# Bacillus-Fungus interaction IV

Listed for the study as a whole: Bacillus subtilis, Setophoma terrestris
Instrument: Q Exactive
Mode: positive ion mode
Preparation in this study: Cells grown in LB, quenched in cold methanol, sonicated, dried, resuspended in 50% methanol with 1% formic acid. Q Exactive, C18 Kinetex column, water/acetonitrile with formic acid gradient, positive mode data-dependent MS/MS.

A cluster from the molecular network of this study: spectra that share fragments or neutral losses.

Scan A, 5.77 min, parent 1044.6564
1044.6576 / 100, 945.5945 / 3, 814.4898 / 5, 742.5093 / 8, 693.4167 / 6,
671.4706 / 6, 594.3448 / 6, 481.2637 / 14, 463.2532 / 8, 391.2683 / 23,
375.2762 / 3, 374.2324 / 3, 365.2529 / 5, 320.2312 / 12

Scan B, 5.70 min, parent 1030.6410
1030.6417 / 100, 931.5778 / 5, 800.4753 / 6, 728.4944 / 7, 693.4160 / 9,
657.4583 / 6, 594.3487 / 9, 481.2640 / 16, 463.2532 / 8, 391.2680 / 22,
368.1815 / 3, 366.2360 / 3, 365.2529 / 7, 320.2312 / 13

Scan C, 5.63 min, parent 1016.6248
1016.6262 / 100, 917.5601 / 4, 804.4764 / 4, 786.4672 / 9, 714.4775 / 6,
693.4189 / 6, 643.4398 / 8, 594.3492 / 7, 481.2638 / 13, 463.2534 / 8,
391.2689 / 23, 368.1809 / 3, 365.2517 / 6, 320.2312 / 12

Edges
A = B +CH2 (14.0154)
B = C +CH2 (14.0162)

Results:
A: C52H91N7NaO13+; most likely C52H91N7O13 as [M+Na]+. No structure assigned. Likely class: Peptidomimetics.
B: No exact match. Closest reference: Surfactin B, CC(C)CCCCCCCCC1CC(=O)NC(CCC(=O)O)C(=O)NC(CC(C)C)C(=O)NC(CC(C)C)C(=O)NC(C(C)C)C(=O)NC(CC(=O)O)C(=O)NC(CC(C)C)C(=O)NC(CC(C)C)C(=O)O1 ([M+Na]+ 1044.6567), shifted by -14.0157 (-CH2). (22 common, 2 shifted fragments) Formula C51H89N7O13, [M+Na]+. Probably one CH2 fewer (demethylated form or lower homolog); the site is not known.
C: analog of B with -CH2: C50H87N7O13 as [M+Na]+ (level 3).
